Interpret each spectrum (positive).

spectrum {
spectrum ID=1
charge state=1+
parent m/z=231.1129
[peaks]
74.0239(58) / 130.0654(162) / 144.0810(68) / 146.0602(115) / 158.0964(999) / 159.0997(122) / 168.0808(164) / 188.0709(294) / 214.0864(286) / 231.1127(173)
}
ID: Fragments: 188.0709 C11H10NO2+, 158.0964 C11H12N+. Tetrahydroharman-3-carboxylic acid, C13H14N2O2, [M+H]+, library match (level 2). SMILES CC1NC(C(=O)O)Cc2c1[nH]c1ccccc21. Compound class: Alkaloids and derivatives / Harmala alkaloids. Eluted at 2.1 min.

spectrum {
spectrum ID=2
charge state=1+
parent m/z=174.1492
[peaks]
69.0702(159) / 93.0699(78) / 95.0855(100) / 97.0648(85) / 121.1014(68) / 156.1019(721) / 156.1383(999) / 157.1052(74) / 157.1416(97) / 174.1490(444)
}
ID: Fragment formulas: 156.1383 C9H18NO+, 69.0702 C5H9+. Composition C9H20NO2+; not identified further. Confidence 1.00. Eluted at 2.0 min.
Chance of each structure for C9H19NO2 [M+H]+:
9-aminononanoic acid, NCCCCCCCCC(=O)O 0.20
other 0.80

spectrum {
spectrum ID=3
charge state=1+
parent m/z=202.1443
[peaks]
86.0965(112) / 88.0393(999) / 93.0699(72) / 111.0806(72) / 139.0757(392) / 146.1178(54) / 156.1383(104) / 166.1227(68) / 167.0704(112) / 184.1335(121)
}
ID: Fragments: 184.1335 C10H18NO2+, 139.0757 C8H11O2+, 88.0393 C3H6NO2+. Tentative composition C10H20NO3+. Confidence 0.81. Eluted at 2.0 min.

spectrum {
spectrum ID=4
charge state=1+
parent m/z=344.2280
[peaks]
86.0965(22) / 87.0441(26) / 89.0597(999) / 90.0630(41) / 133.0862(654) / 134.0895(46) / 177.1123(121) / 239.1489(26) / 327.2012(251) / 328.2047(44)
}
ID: Fragment formulas: 327.2012 C14H31O8+, 177.1123 C8H17O4+, 133.0862 C6H13O3+, 89.0597 C4H9O2+. heptaethylene glycol, OCCOCCOCCOCCOCCOCCOCCO or a close isomer (C14H30O8, [M+NH4]+). Class: Organooxygen compounds. Confidence 0.98. Eluted at 2.2 min.
Chance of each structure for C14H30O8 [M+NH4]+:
heptaethylene glycol, OCCOCCOCCOCCOCCOCCOCCO 0.48
other 0.52

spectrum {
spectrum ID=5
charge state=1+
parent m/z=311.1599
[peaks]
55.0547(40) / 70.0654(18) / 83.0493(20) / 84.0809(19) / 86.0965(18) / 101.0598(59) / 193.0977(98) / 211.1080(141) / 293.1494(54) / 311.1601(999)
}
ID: Tentative composition C15H23N2O5+. Confidence 0.68. Eluted at 2.3 min.
Chance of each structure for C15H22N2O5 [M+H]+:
5-[[3-(4-carboxybutoxy)-2-pyridinyl]amino]pentanoic acid, O=C(O)CCCCNc1ncccc1OCCCCC(=O)O 0.31
O=C(O)CCCCN(CCCCC(=O)O)c1ncccc1O (in silico) 0.03
other 0.66

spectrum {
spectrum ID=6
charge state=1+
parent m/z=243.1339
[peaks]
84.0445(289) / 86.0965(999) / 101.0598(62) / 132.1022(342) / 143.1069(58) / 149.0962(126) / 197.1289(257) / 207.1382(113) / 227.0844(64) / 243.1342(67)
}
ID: Assigned ions: 197.1289 C10H17N2O2+, 149.0962 C10H13O+, 132.1022 C6H14NO2+, 101.0598 C5H9O2+, 86.0965 C5H12N+, 84.0445 C4H6NO+. Composition C11H19N2O4+; not identified further. Class: Carboxylic acids and derivatives. Confidence 1.00. Eluted at 2.3 min.

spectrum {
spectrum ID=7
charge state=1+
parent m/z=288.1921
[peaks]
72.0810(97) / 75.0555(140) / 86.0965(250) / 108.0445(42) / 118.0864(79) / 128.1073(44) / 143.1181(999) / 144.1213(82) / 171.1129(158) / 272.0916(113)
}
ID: Main product ions: 143.1181 C7H15N2O+, 86.0965 C5H12N+. Ion C13H26N3O4+, likely [M+H]+ of C13H25N3O4; structure open. Confidence 0.96. Eluted at 2.0 min.
Chance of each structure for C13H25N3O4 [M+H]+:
Gly-Ile-Val, CCC(C)C(NC(=O)CN)C(=O)NC(C(=O)O)C(C)C 0.23
Gly-Leu-Val, CC(C)CC(NC(=O)CN)C(=O)NC(C(=O)O)C(C)C 0.07
other 0.70

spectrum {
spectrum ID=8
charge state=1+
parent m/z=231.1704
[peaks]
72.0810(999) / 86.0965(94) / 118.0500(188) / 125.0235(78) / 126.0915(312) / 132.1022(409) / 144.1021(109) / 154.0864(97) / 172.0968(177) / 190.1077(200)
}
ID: Main product ions: 132.1022 C6H14NO2+, 126.0915 C7H12NO+, 118.0500 C4H8NO3+, 72.0810 C4H10N+. Ion C11H23N2O3+, likely [M+H]+ of C11H22N2O3; structure open. Class: Carboxylic acids and derivatives. Confidence 0.98. Eluted at 2.0 min.

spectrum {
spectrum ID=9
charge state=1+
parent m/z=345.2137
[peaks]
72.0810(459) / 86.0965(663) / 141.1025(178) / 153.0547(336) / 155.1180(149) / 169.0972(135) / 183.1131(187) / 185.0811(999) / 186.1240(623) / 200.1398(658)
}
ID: Assigned ions: 200.1398 C9H18N3O2+, 186.1240 C8H16N3O2+, 185.0811 C9H13O4+, 153.0547 C8H9O3+, 86.0965 C5H12N+, 72.0810 C4H10N+. Ion C15H29N4O5+, likely [M+H]+ of C15H28N4O5; structure open. Confidence 0.95. Eluted at 2.1 min.

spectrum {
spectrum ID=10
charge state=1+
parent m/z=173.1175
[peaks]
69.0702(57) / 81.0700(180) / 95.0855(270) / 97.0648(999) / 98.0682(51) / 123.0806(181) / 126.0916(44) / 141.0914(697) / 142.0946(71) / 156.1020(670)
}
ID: Main product ions: 141.0914 C8H13O2+, 97.0648 C6H9O+. Ion C9H17O3+, likely [M+H]+ of C9H16O3; structure open. Confidence 0.94. Eluted at 2.2 min.
Chance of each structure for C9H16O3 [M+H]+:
methyl 3-(oxan-3-yl)propanoate, COC(=O)CCC1CCCOC1 0.11
other 0.89

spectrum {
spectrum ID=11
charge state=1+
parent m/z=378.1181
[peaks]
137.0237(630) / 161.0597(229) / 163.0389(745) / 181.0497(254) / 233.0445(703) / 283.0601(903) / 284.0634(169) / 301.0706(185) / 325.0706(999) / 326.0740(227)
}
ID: Assigned ions: 325.0706 C18H13O6+, 283.0601 C16H11O5+, 163.0389 C9H7O3+. Ion C18H20NO8+, likely [M+NH4]+ of C18H16O8; structure open. Confidence 0.99. Eluted at 2.2 min.
Chance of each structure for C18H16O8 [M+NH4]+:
O=C(O)C1C(c2ccc(O)c(O)c2)C(C(=O)O)C1c1ccc(O)c(O)c1 0.06
O=C(O)CC(C(=Cc1ccc(O)c(O)c1)C(=O)O)c1ccc(O)c(O)c1 (in silico) 0.05
other 0.89

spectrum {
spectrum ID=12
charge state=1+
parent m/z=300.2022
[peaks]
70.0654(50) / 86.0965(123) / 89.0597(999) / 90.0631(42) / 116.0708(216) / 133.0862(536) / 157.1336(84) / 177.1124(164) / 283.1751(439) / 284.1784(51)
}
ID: Main product ions: 283.1751 C12H27O7+, 133.0862 C6H13O3+, 89.0597 C4H9O2+. Composition C12H30NO7+; not identified further. Class: Organooxygen compounds. Confidence 1.00. Eluted at 1.9 min.

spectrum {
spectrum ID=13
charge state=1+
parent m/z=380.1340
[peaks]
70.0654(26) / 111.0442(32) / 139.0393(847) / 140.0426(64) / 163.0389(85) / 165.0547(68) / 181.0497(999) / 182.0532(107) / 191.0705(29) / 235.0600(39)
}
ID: Fragments: 181.0497 C9H9O4+, 163.0389 C9H7O3+, 139.0393 C7H7O3+. Ion C18H22NO8+, likely [M+NH4]+ of C18H18O8; structure open. Confidence 0.99. Eluted at 2.1 min.

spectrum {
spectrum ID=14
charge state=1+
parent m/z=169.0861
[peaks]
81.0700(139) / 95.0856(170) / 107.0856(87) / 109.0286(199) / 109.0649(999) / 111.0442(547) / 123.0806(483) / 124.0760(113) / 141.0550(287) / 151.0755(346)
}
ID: Fragments: 111.0442 C6H7O2+, 109.0649 C7H9O+. Composition C9H13O3+; not identified further. Confidence 1.00. Eluted at 1.9 min.
Chance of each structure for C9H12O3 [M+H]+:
3-methyl-2-(3-oxobutyl)-2H-furan-5-one, CC(=O)CCC1OC(=O)C=C1C 0.18
Epoxyoxophorone, CC1(C)CC(=O)C2OC2(C)C1=O 0.04
2-(3-oxobutyl)cyclopentane-1,3-dione, CC(=O)CCC1C(=O)CCC1=O 0.03
CC(=O)CCC1=C(C)COC1=O (in silico) 0.03
other 0.72

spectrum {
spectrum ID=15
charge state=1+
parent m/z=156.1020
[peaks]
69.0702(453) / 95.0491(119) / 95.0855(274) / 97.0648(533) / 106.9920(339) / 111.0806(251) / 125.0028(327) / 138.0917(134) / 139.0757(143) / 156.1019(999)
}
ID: Assigned ions: 111.0806 C7H11O+, 97.0648 C6H9O+, 95.0855 C7H11+, 69.0702 C5H9+. Composition C8H14NO2+; not identified further. Confidence 1.00. Eluted at 2.2 min.

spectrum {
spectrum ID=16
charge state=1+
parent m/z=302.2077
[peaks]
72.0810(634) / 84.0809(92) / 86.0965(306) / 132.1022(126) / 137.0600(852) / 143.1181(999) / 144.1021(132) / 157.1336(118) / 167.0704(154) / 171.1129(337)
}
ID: Fragment formulas: 143.1181 C7H15N2O+, 137.0600 C8H9O2+, 72.0810 C4H10N+. Ion C14H28N3O4+, likely [M+H]+ of C14H27N3O4; structure open. Confidence 0.92. Eluted at 2.1 min.
Chance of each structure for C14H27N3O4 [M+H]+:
Ala-Val-Leu, CC(C)CC(NC(=O)C(NC(=O)C(C)N)C(C)C)C(=O)O 0.19
Ala-Val-Ile, CCC(C)C(NC(=O)C(NC(=O)C(C)N)C(C)C)C(=O)O 0.09
other 0.72

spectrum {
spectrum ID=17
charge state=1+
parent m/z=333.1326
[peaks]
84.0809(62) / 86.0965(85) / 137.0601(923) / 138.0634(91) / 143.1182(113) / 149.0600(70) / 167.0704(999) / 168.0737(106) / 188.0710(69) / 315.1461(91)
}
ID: Fragments: 167.0704 C9H11O3+, 149.0600 C9H9O2+, 137.0601 C8H9O2+. Composition C18H21O6+; not identified further. Confidence 1.00. Eluted at 2.0 min.

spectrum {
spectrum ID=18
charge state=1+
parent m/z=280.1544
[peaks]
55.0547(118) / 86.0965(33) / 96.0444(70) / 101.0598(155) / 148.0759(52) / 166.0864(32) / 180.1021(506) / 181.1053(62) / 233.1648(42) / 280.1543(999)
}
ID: Main product ions: 180.1021 C10H14NO2+, 101.0598 C5H9O2+, 55.0547 C4H7+. Tentative composition C15H22NO4+. Confidence 0.74. Eluted at 2.2 min.

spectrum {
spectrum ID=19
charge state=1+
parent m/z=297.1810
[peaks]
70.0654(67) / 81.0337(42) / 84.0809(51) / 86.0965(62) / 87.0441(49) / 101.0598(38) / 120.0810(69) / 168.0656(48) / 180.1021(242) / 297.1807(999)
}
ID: Fragment formulas: 180.1021 C10H14NO2+, 120.0810 C8H10N+. Ion C15H25N2O4+, likely [M+H]+ of C15H24N2O4; structure open. Confidence 0.74. Eluted at 2.3 min.

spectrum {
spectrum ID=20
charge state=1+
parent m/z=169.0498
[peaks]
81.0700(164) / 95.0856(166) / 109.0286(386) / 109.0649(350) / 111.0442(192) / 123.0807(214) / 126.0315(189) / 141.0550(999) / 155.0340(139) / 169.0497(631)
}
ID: Fragment formulas: 141.0550 C7H9O3+, 109.0286 C6H5O2+. Ion C8H9O4+, likely [M+H]+ of C8H8O4; structure open. Confidence 0.96. Eluted at 2.0 min.
Chance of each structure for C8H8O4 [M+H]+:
2,6-Dimethoxyquinone, COC1=CC(=O)C=C(OC)C1=O 0.18
2,5-Dimethoxy-1,4-benzoquinone, COC1=CC(=O)C(OC)=CC1=O 0.14
4,5-dimethoxycyclohexa-3,5-diene-1,2-dione, COC1=CC(=O)C(=O)C=C1OC 0.05
3,5-dimethoxycyclohexa-3,5-diene-1,2-dione, COC1=CC(=O)C(=O)C(OC)=C1 0.04
other 0.59

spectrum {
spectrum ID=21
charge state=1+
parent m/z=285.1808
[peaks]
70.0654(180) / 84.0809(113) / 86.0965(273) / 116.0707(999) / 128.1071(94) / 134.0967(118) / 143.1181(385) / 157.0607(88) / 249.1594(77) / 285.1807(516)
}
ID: Main product ions: 143.1181 C7H15N2O+, 116.0707 C5H10NO2+. Tentative composition C14H25N2O4+. Confidence 0.82. Eluted at 2.1 min.

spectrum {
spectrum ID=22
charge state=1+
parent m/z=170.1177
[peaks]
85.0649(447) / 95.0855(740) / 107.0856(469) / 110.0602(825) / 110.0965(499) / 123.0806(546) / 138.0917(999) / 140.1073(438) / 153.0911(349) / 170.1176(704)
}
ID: Main product ions: 138.0917 C8H12NO+, 123.0806 C8H11O+, 110.0965 C7H12N+, 110.0602 C6H8NO+, 107.0856 C8H11+, 95.0855 C7H11+. Composition C9H16NO2+; not identified further. Confidence 1.00. Eluted at 2.2 min.

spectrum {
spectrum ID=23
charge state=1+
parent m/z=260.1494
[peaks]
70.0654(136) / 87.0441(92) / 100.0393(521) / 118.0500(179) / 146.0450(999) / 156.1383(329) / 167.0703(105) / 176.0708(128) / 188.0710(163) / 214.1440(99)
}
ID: Fragment formulas: 156.1383 C9H18NO+, 146.0450 C5H8NO4+, 100.0393 C4H6NO2+. Ion C12H22NO5+, likely [M+H]+ of C12H21NO5; structure open. Class: Carboxylic acids and derivatives. Confidence 0.92. Eluted at 2.0 min.

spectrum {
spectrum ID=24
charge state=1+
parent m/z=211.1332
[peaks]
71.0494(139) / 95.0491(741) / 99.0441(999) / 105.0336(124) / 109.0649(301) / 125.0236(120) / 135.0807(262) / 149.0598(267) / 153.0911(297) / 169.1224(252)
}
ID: Assigned ions: 109.0649 C7H9O+, 99.0441 C5H7O2+, 95.0491 C6H7O+. Composition C12H19O3+; not identified further. Confidence 1.00. Eluted at 2.2 min.

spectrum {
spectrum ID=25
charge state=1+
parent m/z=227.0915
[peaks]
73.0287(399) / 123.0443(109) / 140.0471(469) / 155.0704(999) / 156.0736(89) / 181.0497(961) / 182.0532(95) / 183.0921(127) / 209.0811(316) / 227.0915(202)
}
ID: Fragment formulas: 209.0811 C11H13O4+, 181.0497 C9H9O4+, 155.0704 C8H11O3+, 123.0443 C7H7O2+, 73.0287 C3H5O2+. Ion C11H15O5+, likely [M+H]+ of C11H14O5; structure open. Confidence 0.99. Eluted at 2.4 min.
Chance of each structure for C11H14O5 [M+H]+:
COc1cc(C(=O)CCO)cc(OC)c1O 0.44
COc1cc(C(=O)CCO)cc(CO)c1O 0.03
other 0.53

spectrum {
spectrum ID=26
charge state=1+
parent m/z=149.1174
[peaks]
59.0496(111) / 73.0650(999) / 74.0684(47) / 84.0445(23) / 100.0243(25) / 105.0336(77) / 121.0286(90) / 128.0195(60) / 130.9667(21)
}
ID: Fragment formulas: 73.0650 C4H9O+, 59.0496 C3H7O+. Ion C7H17O3+, likely [M+H]+ of C7H16O3; structure open. Class: Organooxygen compounds. Confidence 0.97. Eluted at 1.9 min.

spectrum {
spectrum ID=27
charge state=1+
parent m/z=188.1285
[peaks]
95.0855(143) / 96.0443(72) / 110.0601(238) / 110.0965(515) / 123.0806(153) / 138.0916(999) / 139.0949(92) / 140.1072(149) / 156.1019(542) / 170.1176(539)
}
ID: Fragments: 156.1019 C8H14NO2+, 138.0916 C8H12NO+. Composition C9H18NO3+; not identified further. Confidence 1.00. Eluted at 2.2 min.

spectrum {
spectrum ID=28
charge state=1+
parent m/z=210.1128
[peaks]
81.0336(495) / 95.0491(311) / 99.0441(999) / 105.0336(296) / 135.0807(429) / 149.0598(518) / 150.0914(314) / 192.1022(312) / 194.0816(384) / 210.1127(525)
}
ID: Peaks explained: 149.0598 C9H9O2+, 99.0441 C5H7O2+. Composition C11H16NO3+; not identified further. Confidence 0.98. Eluted at 2.2 min.

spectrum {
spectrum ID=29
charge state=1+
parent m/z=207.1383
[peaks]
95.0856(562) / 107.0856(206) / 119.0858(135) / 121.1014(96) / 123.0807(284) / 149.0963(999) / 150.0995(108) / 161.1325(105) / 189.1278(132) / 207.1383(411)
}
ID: Composition C13H19O2+; not identified further. Confidence 1.00. Eluted at 2.3 min.

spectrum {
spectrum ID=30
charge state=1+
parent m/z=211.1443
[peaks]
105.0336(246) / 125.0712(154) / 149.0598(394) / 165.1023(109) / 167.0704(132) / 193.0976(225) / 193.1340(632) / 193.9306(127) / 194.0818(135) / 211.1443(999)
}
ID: Fragments: 193.1340 C11H17N2O+, 105.0336 C7H5O+. Composition C11H19N2O2+; not identified further. Confidence 1.00. Eluted at 1.9 min.

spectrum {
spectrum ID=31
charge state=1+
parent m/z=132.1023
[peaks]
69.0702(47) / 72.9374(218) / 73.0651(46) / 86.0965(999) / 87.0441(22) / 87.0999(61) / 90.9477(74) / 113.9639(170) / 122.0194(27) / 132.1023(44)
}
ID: Fragment formulas: 86.0965 C5H12N+, 73.0651 C4H9O+, 69.0702 C5H9+. Ion C6H14NO2+, likely [M+H]+ of C6H13NO2; structure open. Class: Carboxylic acids and derivatives. Confidence 0.98. Eluted at 1.9 min.
Chance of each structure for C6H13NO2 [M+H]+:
Leucine, CC(C)CC(N)C(=O)O 0.22
Isoleucine, CCC(C)C(N)C(=O)O 0.12
Norleucine, CCCCC(N)C(=O)O 0.05
other 0.61

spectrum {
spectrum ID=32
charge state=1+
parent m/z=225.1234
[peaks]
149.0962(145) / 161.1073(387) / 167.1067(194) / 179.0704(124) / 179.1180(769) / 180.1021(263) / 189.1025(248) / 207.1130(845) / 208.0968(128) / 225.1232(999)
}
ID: Fragment formulas: 207.1130 C11H15N2O2+, 179.1180 C10H15N2O+. Ion C11H17N2O3+, likely [M+H]+ of C11H16N2O3; structure open. Confidence 0.89. Eluted at 2.2 min.

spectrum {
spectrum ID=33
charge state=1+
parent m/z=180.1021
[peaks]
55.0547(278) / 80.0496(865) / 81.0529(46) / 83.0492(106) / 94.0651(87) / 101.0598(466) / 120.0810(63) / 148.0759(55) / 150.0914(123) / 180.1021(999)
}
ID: Fragment formulas: 101.0598 C5H9O2+, 80.0496 C5H6N+. Composition C10H14NO2+; not identified further. Confidence 0.99. Eluted at 2.3 min.

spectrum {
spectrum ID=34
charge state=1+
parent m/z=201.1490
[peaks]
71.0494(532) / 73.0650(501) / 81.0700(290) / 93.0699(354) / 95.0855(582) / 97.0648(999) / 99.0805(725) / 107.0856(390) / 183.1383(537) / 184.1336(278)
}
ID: Assigned ions: 99.0805 C6H11O+, 97.0648 C6H9O+, 95.0855 C7H11+. Composition C11H21O3+; not identified further. Confidence 1.00. Eluted at 2.2 min.

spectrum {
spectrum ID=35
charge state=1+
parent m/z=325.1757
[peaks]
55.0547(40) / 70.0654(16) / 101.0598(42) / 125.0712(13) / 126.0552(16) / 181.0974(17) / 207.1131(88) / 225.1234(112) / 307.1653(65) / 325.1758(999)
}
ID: Tentative composition C16H25N2O5+. Confidence 0.80. Eluted at 2.4 min.

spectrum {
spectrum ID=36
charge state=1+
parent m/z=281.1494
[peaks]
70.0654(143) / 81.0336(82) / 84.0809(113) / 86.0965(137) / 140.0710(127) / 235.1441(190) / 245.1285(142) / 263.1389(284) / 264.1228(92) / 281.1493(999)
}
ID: Fragments: 263.1389 C14H19N2O3+, 245.1285 C14H17N2O2+, 235.1441 C13H19N2O2+, 140.0710 C7H10NO2+, 86.0965 C5H12N+, 70.0654 C4H8N+. Composition C14H21N2O4+; not identified further. Confidence 0.94. Eluted at 2.2 min.

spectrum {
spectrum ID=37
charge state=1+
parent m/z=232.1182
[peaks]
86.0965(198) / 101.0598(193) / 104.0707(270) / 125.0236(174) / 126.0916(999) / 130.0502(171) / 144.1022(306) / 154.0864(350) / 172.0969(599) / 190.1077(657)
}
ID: Fragments: 190.1077 C8H16NO4+, 172.0969 C8H14NO3+, 126.0916 C7H12NO+. Ion C10H18NO5+, likely [M+H]+ of C10H17NO5; structure open. Confidence 0.95. Eluted at 2.0 min.

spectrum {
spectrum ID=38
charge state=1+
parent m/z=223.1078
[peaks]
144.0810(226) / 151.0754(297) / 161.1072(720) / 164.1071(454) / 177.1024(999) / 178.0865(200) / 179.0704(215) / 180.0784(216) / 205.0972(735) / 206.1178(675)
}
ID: Fragment formulas: 205.0972 C11H13N2O2+, 177.1024 C10H13N2O+. Ion C11H15N2O3+, likely [M+H]+ of C11H14N2O3; structure open. Confidence 0.85. Eluted at 2.3 min.
Chance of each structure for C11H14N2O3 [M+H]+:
Glycyl-phenylalanine, NCC(=O)NC(Cc1ccccc1)C(=O)O 0.17
3-methyl-2-[(pyridin-3-yl)formamido]butanoic acid, CC(C)C(NC(=O)c1cccnc1)C(=O)O 0.03
3-methyl-2-(pyridine-2-carbonylamino)butanoic acid, CC(C)C(NC(=O)c1ccccn1)C(=O)O 0.03
other 0.77

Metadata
Organism or sample type: Homo sapiens
Acquired on: Q Exactive
Study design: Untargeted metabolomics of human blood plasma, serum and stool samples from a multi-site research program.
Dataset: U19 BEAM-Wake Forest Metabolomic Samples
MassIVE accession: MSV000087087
